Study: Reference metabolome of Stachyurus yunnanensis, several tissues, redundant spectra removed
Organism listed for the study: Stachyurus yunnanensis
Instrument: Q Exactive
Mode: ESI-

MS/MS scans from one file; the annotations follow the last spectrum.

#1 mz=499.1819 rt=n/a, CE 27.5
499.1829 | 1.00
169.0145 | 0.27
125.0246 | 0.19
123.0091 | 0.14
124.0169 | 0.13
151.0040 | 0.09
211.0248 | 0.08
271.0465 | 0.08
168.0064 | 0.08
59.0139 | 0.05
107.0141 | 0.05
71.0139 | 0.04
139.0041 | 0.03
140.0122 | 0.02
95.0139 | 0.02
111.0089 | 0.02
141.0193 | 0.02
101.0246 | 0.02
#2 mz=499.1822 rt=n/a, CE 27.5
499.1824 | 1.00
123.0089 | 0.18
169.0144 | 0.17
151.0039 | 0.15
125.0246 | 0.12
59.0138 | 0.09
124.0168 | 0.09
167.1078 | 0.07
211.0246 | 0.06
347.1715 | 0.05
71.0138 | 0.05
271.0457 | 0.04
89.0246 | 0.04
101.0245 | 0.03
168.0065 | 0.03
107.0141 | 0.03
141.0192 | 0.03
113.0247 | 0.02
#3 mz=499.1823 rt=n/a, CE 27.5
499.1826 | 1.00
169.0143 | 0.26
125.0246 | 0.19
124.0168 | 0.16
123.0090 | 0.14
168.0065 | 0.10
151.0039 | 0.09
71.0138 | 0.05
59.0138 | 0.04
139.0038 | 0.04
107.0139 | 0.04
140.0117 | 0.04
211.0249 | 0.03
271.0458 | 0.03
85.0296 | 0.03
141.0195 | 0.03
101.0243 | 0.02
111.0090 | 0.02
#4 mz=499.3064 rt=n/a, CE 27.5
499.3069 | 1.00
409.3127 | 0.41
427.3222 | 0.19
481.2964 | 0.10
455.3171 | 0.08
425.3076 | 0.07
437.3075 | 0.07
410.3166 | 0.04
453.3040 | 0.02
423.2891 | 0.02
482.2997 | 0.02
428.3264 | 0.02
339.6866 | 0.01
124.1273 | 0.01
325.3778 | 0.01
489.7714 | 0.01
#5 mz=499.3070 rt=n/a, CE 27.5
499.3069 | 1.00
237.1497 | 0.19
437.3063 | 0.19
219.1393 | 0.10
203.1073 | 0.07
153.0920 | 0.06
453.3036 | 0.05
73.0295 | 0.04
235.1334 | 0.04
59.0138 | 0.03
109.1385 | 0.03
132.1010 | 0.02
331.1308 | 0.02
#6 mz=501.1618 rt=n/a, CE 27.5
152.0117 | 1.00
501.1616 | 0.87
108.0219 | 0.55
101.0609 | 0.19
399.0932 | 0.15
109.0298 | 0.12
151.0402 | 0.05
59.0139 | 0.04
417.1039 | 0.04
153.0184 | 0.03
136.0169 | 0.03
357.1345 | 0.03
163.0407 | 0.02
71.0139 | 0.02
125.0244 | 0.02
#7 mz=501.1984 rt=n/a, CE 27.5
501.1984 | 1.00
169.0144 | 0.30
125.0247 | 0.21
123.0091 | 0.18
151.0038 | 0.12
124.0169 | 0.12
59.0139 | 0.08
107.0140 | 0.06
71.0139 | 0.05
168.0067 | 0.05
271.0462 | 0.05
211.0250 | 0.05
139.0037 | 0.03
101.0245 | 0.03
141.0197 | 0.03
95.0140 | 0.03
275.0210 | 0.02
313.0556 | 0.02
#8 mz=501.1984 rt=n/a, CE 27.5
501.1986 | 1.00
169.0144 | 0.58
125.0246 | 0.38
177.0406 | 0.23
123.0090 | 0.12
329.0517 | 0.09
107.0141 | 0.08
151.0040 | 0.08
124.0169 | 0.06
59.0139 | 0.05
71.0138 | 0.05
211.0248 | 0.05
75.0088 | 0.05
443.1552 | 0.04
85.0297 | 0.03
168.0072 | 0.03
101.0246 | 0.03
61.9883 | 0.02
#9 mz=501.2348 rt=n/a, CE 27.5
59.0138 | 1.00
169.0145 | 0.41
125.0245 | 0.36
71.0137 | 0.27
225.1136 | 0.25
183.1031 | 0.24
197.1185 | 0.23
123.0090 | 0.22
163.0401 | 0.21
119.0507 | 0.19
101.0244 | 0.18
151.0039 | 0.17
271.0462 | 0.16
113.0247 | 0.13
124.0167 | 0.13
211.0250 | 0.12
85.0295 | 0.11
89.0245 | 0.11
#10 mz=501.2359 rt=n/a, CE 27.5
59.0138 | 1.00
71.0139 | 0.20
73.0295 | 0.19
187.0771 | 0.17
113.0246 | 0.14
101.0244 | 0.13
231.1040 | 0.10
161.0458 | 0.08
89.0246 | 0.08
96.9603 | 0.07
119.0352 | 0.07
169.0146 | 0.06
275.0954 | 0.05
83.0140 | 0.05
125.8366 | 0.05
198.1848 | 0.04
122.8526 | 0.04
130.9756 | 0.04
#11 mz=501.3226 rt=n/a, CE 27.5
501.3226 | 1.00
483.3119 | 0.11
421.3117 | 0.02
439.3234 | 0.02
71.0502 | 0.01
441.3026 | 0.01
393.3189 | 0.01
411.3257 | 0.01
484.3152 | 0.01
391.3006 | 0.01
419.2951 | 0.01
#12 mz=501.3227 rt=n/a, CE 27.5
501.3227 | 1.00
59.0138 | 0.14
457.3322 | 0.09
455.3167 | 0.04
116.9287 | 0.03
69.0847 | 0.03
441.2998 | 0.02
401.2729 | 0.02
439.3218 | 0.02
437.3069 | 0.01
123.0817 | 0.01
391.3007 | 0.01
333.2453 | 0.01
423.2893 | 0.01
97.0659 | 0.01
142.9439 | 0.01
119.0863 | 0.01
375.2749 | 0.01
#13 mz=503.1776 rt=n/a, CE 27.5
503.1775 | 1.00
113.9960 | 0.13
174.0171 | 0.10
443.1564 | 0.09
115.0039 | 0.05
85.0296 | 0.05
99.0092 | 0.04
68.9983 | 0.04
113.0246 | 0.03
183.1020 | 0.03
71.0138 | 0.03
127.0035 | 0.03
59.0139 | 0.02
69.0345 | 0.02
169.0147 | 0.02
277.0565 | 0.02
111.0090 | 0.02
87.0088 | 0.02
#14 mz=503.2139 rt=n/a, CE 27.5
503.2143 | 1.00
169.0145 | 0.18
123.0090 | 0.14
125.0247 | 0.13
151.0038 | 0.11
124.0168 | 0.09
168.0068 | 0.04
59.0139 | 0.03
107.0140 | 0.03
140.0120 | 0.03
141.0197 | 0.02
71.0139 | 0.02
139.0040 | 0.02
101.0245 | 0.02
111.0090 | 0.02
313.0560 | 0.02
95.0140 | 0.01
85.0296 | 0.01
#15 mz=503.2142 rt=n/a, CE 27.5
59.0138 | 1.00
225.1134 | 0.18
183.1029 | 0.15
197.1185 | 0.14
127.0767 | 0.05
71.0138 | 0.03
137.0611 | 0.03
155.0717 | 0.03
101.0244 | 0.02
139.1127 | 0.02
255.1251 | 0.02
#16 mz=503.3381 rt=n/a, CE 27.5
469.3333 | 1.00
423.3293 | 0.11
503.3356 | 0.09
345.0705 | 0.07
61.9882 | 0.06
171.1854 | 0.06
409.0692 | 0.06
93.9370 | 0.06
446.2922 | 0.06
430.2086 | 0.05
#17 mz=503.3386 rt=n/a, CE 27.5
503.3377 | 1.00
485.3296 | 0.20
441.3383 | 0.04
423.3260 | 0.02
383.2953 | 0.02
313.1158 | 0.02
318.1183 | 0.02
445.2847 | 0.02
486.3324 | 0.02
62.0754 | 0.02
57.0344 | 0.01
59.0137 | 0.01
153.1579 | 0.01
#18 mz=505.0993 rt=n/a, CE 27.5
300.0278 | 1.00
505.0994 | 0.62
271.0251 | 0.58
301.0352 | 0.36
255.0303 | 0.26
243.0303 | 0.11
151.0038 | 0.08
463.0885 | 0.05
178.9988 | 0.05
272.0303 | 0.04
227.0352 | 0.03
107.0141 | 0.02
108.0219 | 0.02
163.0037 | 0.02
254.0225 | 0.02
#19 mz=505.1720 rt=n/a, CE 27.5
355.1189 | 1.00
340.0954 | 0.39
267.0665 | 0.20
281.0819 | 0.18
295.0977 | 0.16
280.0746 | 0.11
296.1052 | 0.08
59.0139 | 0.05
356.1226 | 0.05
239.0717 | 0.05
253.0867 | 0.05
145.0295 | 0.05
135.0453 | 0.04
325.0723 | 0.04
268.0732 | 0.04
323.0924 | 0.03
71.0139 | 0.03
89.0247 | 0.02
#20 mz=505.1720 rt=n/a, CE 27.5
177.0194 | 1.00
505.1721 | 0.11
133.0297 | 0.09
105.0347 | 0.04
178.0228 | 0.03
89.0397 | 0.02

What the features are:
1 (499.1819): Likely formula C23H32O12 ([M-H]-, ion C23H31O12-).
Peaks: 499.1829: C23H31O12- (precursor); 271.0465: C11H11O8-; 211.0248: C9H7O6-; 169.0145: C7H5O5-; 168.0064: C7H4O5-•; 141.0193: C6H5O4-; 125.0246: C6H5O3-; 124.0169: C6H4O3-•; 111.0089: C5H3O3-; 101.0246: C4H5O3-; 95.0139: C5H3O2-; 71.0139: C3H3O2-; 59.0139: C2H3O2-
2 (499.1822): Level 3: related to the [M-H]- ion of Eucalmaidin B, CC(C)(O)C1CC=C(C(=O)OCC2OC(Oc3c(O)cc(C(=O)O)cc3O)C(O)C(O)C2O)CC1, with +H2 (+2.0157 Da). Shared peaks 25, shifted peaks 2. Formula C23H32O12, [M-H]-. The formula is firmer than the structure.
Peaks: 499.1824: C23H31O12- (precursor); 211.0246: C9H7O6-; 169.0144: C7H5O5-; 168.0065: C7H4O5-•; 141.0192: C6H5O4-; 125.0246: C6H5O3-; 124.0168: C6H4O3-•; 113.0247: C5H5O3-; 101.0245: C4H5O3-; 89.0246: C3H5O3-; 71.0138: C3H3O2-; 59.0138: C2H3O2-
3 (499.1823): Likely formula C23H32O12 ([M-H]-, ion C23H31O12-).
Peaks: 499.1826: C23H31O12- (precursor); 271.0458: C11H11O8-; 211.0249: C9H7O6-; 169.0143: C7H5O5-; 168.0065: C7H4O5-•; 141.0195: C6H5O4-; 140.0117: C6H4O4-•; 125.0246: C6H5O3-; 124.0168: C6H4O3-•; 111.0090: C5H3O3-; 101.0243: C4H5O3-; 85.0296: C4H5O2-; 71.0138: C3H3O2-; 59.0138: C2H3O2-
4 (499.3064): The ion is C30H43O6-.
Peaks: 499.3069: C30H43O6- (precursor); 481.2964: C30H41O5- loss of H2O; 455.3171: C29H43O4- loss of CO2; 437.3075: C29H41O3- loss of CH2O3; 427.3222: C28H43O3- loss of C2O3; 425.3076: C28H41O3- loss of C2H2O3; 409.3127: C28H41O2- loss of C2H2O4
5 (499.3070): The ion is C30H43O6-.
Peaks: 499.3069: C30H43O6- (precursor); 437.3063: C29H41O3- loss of CH2O3; 237.1497: C14H21O3-; 235.1334: C14H19O3-; 219.1393: C14H19O2-; 203.1073: C13H15O2-; 153.0920: C9H13O2-; 73.0295: C3H5O2-; 59.0138: C2H3O2-
6 (501.1618): Likely formula C22H30O13 ([M-H]-, ion C22H29O13-). Likely class: Organooxygen compounds.
Chance of each structure for C22H30O13 [M-H]-: CCC(C)C(=O)OCC1(O)COC(OC2C(Oc3ccc(O)c(C(=O)O)c3)OCC(O)C2O)C1O (in silico): 0.13; something else: 0.87
Peaks: 501.1616: C22H29O13- (precursor); 399.0932: C17H19O11-; 152.0117: C7H4O4-•; 151.0402: C8H7O3-; 109.0298: C6H5O2-; 108.0219: C6H4O2-•; 101.0609: C5H9O2-; 59.0139: C2H3O2-
7 (501.1984): Likely formula C23H34O12 ([M-H]-, ion C23H33O12-).
Peaks: 501.1984: C23H33O12- (precursor); 275.0210: C13H7O7-; 271.0462: C11H11O8-; 211.0250: C9H7O6-; 169.0144: C7H5O5-; 168.0067: C7H4O5-•; 141.0197: C6H5O4-; 125.0247: C6H5O3-; 124.0169: C6H4O3-•; 101.0245: C4H5O3-; 95.0140: C5H3O2-; 71.0139: C3H3O2-; 59.0139: C2H3O2-
8 (501.1984): Likely formula C23H34O12 ([M-H]-, ion C23H33O12-).
Peaks: 501.1986: C23H33O12- (precursor); 443.1552: C20H27O11- loss of C3H6O; 329.0517: C13H13O10-; 211.0248: C9H7O6-; 177.0406: C6H9O6-; 169.0144: C7H5O5-; 125.0246: C6H5O3-; 124.0169: C6H4O3-•; 101.0246: C4H5O3-; 85.0297: C4H5O2-; 75.0088: C2H3O3-; 71.0138: C3H3O2-; 59.0139: C2H3O2-
9 (501.2348): Best ion formula, uncertain: C24H37O11-.
Chance of each structure for C24H38O11 [M-H]-: CC1=CC(=O)CC(C)(C)C1C=CC(C)OC1OC(CO)C(O)C(O)C1OC1OCC(O)(CO)C1O: 0.10; CC1=CC(=O)CC(C)(C)C1=CCC(C)OC1OC(COC2OCC(O)C(O)C2O)C(O)C(O)C1O: 0.05; CC1=CC(=O)CC(C)(C)C1C=CC(C)OC1OC(COC2OC(CO)C(O)C2O)C(O)C(O)C1O: 0.05; Eriojaposide A, CC1=CC(=O)CC(C)(C)C1C=CC(C)OC1OC(COC2OCC(O)C(O)C2O)C(O)C(O)C1O: 0.04; something else: 0.76
Peaks: 271.0462: C11H11O8-; 225.1136: C12H17O4-; 211.0250: C9H7O6-; 197.1185: C11H17O3-; 183.1031: C10H15O3-; 169.0145: C7H5O5-; 163.0401: C9H7O3-; 125.0245: C6H5O3-; 124.0167: C6H4O3-•; 119.0507: C8H7O-; 113.0247: C5H5O3-; 101.0244: C4H5O3-; 89.0245: C3H5O3-; 85.0295: C4H5O2-; 71.0137: C3H3O2-; 59.0138: C2H3O2-
10 (501.2359): Likely formula C24H38O11 ([M-H]-, ion C24H37O11-). Likely class: Prenol lipids.
Peaks: 187.0771: C12H11O2-; 169.0146: C7H5O5-; 161.0458: C6H9O5-; 119.0352: C4H7O4-; 113.0246: C5H5O3-; 101.0244: C4H5O3-; 89.0246: C3H5O3-; 83.0140: C4H3O2-; 73.0295: C3H5O2-; 71.0139: C3H3O2-; 59.0138: C2H3O2-
11 (501.3226): Level 3: related to the [M-H]- ion of uncaric acid, CC1CCC2(C(=O)O)CCC3(C)C(=CCC4C5(C)CCC(O)C(C)(C)C5C(O)CC43C)C2C1(C)O, with +O -H2 (+13.9793 Da). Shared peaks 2, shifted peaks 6. Likely C30H46O6, observed as [M-H]-. The scaffold is a hypothesis.
Peaks: 501.3226: C30H45O6- (precursor); 483.3119: C30H43O5- loss of H2O; 441.3026: C28H41O4- loss of C2H4O2; 439.3234: C29H43O3- loss of CH2O3; 421.3117: C29H41O2- loss of CH4O4; 419.2951: C29H39O2- loss of CH6O4; 391.3006: C28H39O-; 71.0502: C4H7O-
12 (501.3227): The ion is C30H45O6-.
Peaks: 501.3227: C30H45O6- (precursor); 457.3322: C29H45O4- loss of CO2; 455.3167: C29H43O4- loss of CH2O2; 441.2998: C28H41O4- loss of C2H4O2; 439.3218: C29H43O3- loss of CH2O3; 437.3069: C29H41O3- loss of CH2O2 + H2O; 423.2893: C28H39O3- loss of C2H6O3; 391.3007: C28H39O-; 375.2749: C20H39O6-; 333.2453: C21H33O3-; 123.0817: C8H11O-; 119.0863: C9H11-; 97.0659: C6H9O-; 59.0138: C2H3O2-
13 (503.1776): The ion is C22H31O13-.
Peaks: 503.1775: C22H31O13- (precursor); 443.1564: C20H27O11- loss of C2H4O2; 277.0565: C10H13O9-; 183.1020: C10H15O3-; 174.0171: C6H6O6-•; 169.0147: C7H5O5-; 127.0035: C5H3O4-; 115.0039: C4H3O4-; 113.9960: C4H2O4-•; 113.0246: C5H5O3-; 111.0090: C5H3O3-; 99.0092: C4H3O3-; 87.0088: C3H3O3-; 85.0296: C4H5O2-; 71.0138: C3H3O2-; 69.0345: C4H5O-; 68.9983: C3HO2-; 59.0139: C2H3O2-
14 (503.2139): Best ion formula, uncertain: C23H35O12-.
Peaks: 503.2143: C23H35O12- (precursor); 313.0560: C13H13O9-; 169.0145: C7H5O5-; 168.0068: C7H4O5-•; 141.0197: C6H5O4-; 140.0120: C6H4O4-•; 125.0247: C6H5O3-; 124.0168: C6H4O3-•; 111.0090: C5H3O3-; 101.0245: C4H5O3-; 95.0140: C5H3O2-; 85.0296: C4H5O2-; 71.0139: C3H3O2-; 59.0139: C2H3O2-
15 (503.2142): The ion is C23H35O12-.
Peaks: 225.1134: C12H17O4-; 197.1185: C11H17O3-; 183.1029: C10H15O3-; 127.0767: C7H11O2-; 59.0138: C2H3O2-
16 (503.3381): Not annotated.
17 (503.3386): The ion is C30H47O6-. Likely class: Prenol lipids.
Peaks: 503.3377: C30H47O6- (precursor); 485.3296: C30H45O5- loss of H2O; 441.3383: C29H45O3- loss of CH2O3; 423.3260: C29H43O2- loss of CH4O4; 383.2953: C26H39O2-; 59.0137: C2H3O2-; 57.0344: C3H5O-
18 (505.0993): [M-H]-, C23H22O13, CC(=O)OCC1OC(Oc2c(-c3ccc(O)c(O)c3)oc3cc(O)cc(O)c3c2=O)C(O)C(O)C1O, Quercetin-3-O-glucosyl-6''-acetate [level 2] Stereochemistry is not determined. (Flavonoids).
Peaks: 505.0994: C23H21O13- (precursor); 301.0352: C15H9O7-; 300.0278: C15H8O7-•; 243.0303: C13H7O5-; 227.0352: C13H7O4-
19 (505.1720): Likely formula C25H30O11 ([M-H]-, ion C25H29O11-).
Peaks: 355.1189: C20H19O6-; 340.0954: C19H16O6-•; 295.0977: C18H15O4-; 281.0819: C17H13O4-; 280.0746: C17H12O4-•; 267.0665: C16H11O4-; 253.0867: C16H13O3-; 239.0717: C15H11O3-; 145.0295: C9H5O2-; 135.0453: C8H7O2-; 59.0139: C2H3O2-
20 (505.1720): Likely formula C25H30O11 ([M-H]-, ion C25H29O11-).
Peaks: 505.1721: C25H29O11- (precursor); 177.0194: C9H5O4-; 133.0297: C8H5O2-
